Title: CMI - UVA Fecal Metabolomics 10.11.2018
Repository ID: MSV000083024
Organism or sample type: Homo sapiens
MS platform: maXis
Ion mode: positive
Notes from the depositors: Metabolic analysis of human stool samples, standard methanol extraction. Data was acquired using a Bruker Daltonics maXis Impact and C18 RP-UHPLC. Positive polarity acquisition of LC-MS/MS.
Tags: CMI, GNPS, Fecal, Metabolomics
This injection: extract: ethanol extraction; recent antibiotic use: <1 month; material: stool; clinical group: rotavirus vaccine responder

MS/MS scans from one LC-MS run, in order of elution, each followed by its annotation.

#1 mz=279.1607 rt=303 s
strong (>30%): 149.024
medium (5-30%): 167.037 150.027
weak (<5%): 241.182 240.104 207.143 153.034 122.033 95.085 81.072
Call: Ion C16H23O4+, likely [M+H]+ of C16H22O4; structure open.
Annotated peaks: 149.024: C8H5O3+ (loss of C8H18O)
Chance of each structure for C16H22O4 [M+H]+: 0.11 Diisobutyl phthalate, CC(C)COC(=O)c1ccccc1C(=O)OCC(C)C | 0.05 di-sec-butyl phthalate, CCC(C)OC(=O)c1ccccc1C(=O)OC(C)CC | 0.03 Dibutyl phthalate, CCCCOC(=O)c1ccccc1C(=O)OCCCC | 0.81 something else

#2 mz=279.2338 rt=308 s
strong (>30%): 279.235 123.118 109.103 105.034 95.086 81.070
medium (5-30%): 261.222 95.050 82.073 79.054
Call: The ion is C18H31O2+.
Annotated peaks: 79.054: C6H7+ | 81.070: C6H9+ (loss of C12H22O2) | 95.050: C6H7O+ (loss of C12H24O) | 95.086: C7H11+ (loss of C11H20O2) | 105.034: C7H5O+ (loss of C11H26O) | 109.103: C8H13+ (loss of C10H18O2) | 123.118: C9H15+ (loss of C9H16O2) | 261.222: C18H29O+ (loss of H2O) | 279.235: C18H31O2+ (precursor)

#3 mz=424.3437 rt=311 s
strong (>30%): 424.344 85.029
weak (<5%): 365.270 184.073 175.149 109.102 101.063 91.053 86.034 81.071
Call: acylcarnitine; CAR 18:2; C25H45NO4; [M+H]+.
Annotated peaks: 81.071: C6H9+ | 85.029: C4H5O2+ | 109.102: C8H13+ | 424.344: C25H46NO4+ (precursor)

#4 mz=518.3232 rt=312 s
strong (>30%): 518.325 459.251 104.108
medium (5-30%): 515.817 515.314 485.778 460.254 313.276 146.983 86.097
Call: C24H50NO7P, [M+Na]+: LPC 16:0 or an isomer (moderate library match). Belongs to lysophosphatidylcholine.
Annotated peaks: 86.097: C5H12N+ | 104.108: C5H14NO+ | 146.983: C2H5NaO4P+ | 313.276: C19H37O3+ | 459.251: C21H41NaO7P+ (loss of C3H9N)

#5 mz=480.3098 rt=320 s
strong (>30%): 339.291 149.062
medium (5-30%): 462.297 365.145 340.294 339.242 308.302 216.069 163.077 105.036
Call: Lipid: LPE 18:1 (C23H46NO7P, [M+H]+).
Annotated peaks: 163.077: C10H11O2+ | 339.291: C21H39O3+ (loss of C2H8NO4P)

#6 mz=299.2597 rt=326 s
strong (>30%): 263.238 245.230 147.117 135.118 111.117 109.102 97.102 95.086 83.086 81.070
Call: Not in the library, but it fragments like FA 18:2 offset by +18.0106 = +H2O. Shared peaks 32, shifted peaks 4. That gives C18H35O3+. Likely change: water added: a hydrated form, or a less dehydrated ion of the same compound. The scaffold is a hypothesis.
Annotated peaks: 81.070: C6H9+ | 83.086: C6H11+ | 95.086: C7H11+ | 97.102: C7H13+ | 109.102: C8H13+ (loss of C10H22O3) | 111.117: C8H15+ (loss of C10H20O3) | 135.118: C10H15+ (loss of C8H20O3) | 147.117: C11H15+ (loss of C7H20O3) | 263.238: C18H31O+ (loss of 2 H2O)

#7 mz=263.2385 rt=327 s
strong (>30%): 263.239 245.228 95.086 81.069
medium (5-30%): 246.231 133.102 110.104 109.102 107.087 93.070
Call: The ion is C18H31O+.
Annotated peaks: 81.069: C6H9+ (loss of C12H22O) | 93.070: C7H9+ (loss of C11H22O) | 95.086: C7H11+ (loss of C11H20O) | 107.087: C8H11+ (loss of C10H20O) | 109.102: C8H13+ (loss of C10H18O) | 133.102: C10H13+ (loss of C8H18O) | 245.228: C18H29+ (loss of H2O) | 263.239: C18H31O+ (precursor)

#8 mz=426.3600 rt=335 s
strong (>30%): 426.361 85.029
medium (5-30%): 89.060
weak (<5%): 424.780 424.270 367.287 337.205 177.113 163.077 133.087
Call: The ion is C25H48NO4+.
Annotated peaks: 85.029: C4H5O2+ | 163.077: C10H11O2+ | 367.287: C22H39O4+ (loss of C3H9N) | 426.361: C25H48NO4+ (precursor)

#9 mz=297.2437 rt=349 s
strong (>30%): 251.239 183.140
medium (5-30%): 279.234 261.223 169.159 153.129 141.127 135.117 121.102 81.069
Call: The ion is C18H33O3+.
Annotated peaks: 121.102: C9H13+ (loss of C9H20O3) | 153.129: C10H17O+ (loss of C8H16O2) | 169.159: C11H21O+ (loss of C7H12O2) | 183.140: C11H19O2+ (loss of C7H14O) | 251.239: C17H31O+ (loss of CH2O2) | 261.223: C18H29O+ (loss of 2 H2O) | 279.234: C18H31O2+ (loss of H2O)

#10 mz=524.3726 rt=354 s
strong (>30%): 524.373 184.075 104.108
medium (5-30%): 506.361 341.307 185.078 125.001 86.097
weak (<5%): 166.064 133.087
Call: Level 3: LPC 18:0 | C26H54NO7P | [M+H]+.
Annotated peaks: 86.097: C5H12N+ | 104.108: C5H14NO+ | 125.001: C2H6O4P+ | 166.064: C5H13NO3P+ | 184.075: C5H15NO4P+ | 341.307: C21H41O3+ (loss of C5H14NO4P) | 506.361: C26H53NO6P+ (loss of H2O) | 524.373: C26H55NO7P+ (precursor)

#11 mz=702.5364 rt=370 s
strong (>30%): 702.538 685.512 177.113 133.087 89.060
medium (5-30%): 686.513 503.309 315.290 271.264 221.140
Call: The ion is C35H76NO12+. Likely class: Organooxygen compounds.
Annotated peaks: 89.060: C4H9O2+ | 133.087: C6H13O3+ | 177.113: C8H17O4+ | 221.140: C10H21O5+ | 271.264: C17H35O2+ | 315.290: C19H39O3+ | 503.309: C22H47O12+ (loss of C13H29N) | 685.512: C35H73O12+ (loss of NH3) | 702.538: C35H76NO12+ (precursor)

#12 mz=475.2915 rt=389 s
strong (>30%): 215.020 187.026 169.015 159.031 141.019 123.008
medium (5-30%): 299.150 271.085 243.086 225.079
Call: Ion C24H43O9+, likely [M+H]+ of C24H42O9; structure open. Likely class: Carboxylic acids and derivatives.
Annotated peaks: 141.019: C6H5O4+ | 159.031: C6H7O5+ | 169.015: C7H5O5+ | 187.026: C7H7O6+ | 215.020: C8H7O7+ | 225.079: C11H13O5+ | 299.150: C15H23O6+ (loss of C9H20O3)
Chance of each structure for C24H42O9 [M+H]+: 0.15 CCCCOC(=O)CC(C(=O)OCCCC)C(C(=O)OCCCC)C(O)C(=O)OCCCC (in silico) | 0.85 something else

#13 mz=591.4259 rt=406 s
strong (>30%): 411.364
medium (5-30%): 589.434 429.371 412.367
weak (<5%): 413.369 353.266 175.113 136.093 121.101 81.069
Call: Ion C35H59O7+, likely [M+H]+ of C35H58O7; structure open.
Annotated peaks: 121.101: C9H13+ | 411.364: C29H47O+ (loss of C6H12O6)
Chance of each structure for C35H58O7 [M+H]+: 0.47 CCC(CCC(C)C1CCC2C3C(=O)C=C4CC(OC5OC(CO)C(O)C(O)C5O)CCC4(C)C3CCC12C)C(C)C | 0.53 something else

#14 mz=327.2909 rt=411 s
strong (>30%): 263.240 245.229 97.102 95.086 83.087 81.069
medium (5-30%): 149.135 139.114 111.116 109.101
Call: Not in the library, but it fragments like FA 18:2 ethyl ester offset by +18.0106 = +H2O. 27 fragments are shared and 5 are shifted. Ion formula C20H39O3+. Suggests water added: a hydrated form, or a less dehydrated ion of the same compound. The formula is firmer than the structure.
Annotated peaks: 81.069: C6H9+ | 83.087: C6H11+ | 95.086: C7H11+ | 97.102: C7H13+ | 109.101: C8H13+ | 245.229: C18H29+ (loss of C2H10O3) | 263.240: C18H31O+ (loss of C2H8O2)

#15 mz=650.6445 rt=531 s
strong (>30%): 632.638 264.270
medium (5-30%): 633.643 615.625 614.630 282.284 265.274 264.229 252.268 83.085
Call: Head-group and chain ions give ceramide: Cer 18:1;O2/24:0, C42H83NO3, [M+H]+.
Annotated peaks: 83.085: C6H11+ | 264.270: C18H34N+ | 614.630: C42H80NO+ (loss of 2 H2O) | 632.638: C42H82NO2+ (loss of H2O)

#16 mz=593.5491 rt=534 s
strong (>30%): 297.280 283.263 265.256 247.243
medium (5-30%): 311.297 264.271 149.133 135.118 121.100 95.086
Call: The ion is C38H73O4+. Likely class: Fatty Acyls.
Annotated peaks: 95.086: C7H11+ | 135.118: C10H15+ | 149.133: C11H17+ | 247.243: C18H31+ | 265.256: C18H33O+ | 283.263: C18H35O2+ | 297.280: C19H37O2+ | 311.297: C20H39O2+

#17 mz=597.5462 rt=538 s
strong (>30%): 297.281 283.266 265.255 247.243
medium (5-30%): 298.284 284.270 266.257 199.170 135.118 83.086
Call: Ion C37H73O5+, likely [M+H]+ of C37H72O5; structure open. Likely class: Fatty Acyls.
Annotated peaks: 83.086: C6H11+ | 135.118: C10H15+ | 199.170: C12H23O2+ | 247.243: C18H31+ | 265.255: C18H33O+ | 283.266: C18H35O2+ | 297.281: C19H37O2+
Chance of each structure for C37H72O5 [M+H]+: 0.10 (18-methoxy-18-oxooctadecan-7-yl) 12-hydroxyoctadecanoate, CCCCCCC(O)CCCCCCCCCCC(=O)OC(CCCCCC)CCCCCCCCCCC(=O)OC | 0.03 CCCCCCCCC(CCCCCCCCC(=O)OC)OC(=O)CCCCCCCCCCC(O)CCCCCC (in silico) | 0.87 something else

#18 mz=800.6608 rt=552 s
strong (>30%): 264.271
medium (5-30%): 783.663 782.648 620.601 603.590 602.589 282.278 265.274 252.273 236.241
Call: Ion C46H90NO9+, likely [M+H]+ of C46H89NO9; structure open.
Annotated peaks: 236.241: C16H30N+ | 264.271: C18H34N+ | 602.589: C40H76NO2+ (loss of C6H14O7) | 603.590: C44H75+ (loss of C2H15NO9) | 620.601: C40H78NO3+ (loss of C6H12O6)

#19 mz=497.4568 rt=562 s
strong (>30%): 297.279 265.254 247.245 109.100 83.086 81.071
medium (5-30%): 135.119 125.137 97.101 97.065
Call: The ion is C31H61O4+. Likely class: Fatty Acyls.
Annotated peaks: 81.071: C6H9+ | 83.086: C6H11+ | 97.065: C6H9O+ | 97.101: C7H13+ | 135.119: C10H15+ | 247.245: C18H31+ | 265.254: C18H33O+ | 297.279: C19H37O2+

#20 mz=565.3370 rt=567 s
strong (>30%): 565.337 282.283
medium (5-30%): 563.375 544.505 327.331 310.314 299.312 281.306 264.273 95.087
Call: Unassigned.

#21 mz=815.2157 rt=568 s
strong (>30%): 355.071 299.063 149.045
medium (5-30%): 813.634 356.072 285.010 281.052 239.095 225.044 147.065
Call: Unassigned.

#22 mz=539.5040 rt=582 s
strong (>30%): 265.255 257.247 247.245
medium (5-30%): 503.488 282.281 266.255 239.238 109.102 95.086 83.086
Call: The ion is C34H67O4+.
Annotated peaks: 83.086: C6H11+ | 95.086: C7H11+ | 109.102: C8H13+ | 239.238: C16H31O+ | 247.245: C18H31+ | 265.255: C18H33O+ | 503.488: C34H63O2+ (loss of 2 H2O)

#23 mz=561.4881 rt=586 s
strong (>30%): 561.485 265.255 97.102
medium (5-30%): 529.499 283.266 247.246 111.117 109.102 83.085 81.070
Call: The ion is C36H65O4+.
Annotated peaks: 81.070: C6H9+ | 83.085: C6H11+ | 97.102: C7H13+ | 109.102: C8H13+ | 111.117: C8H15+ | 265.255: C18H33O+ | 283.266: C18H35O2+
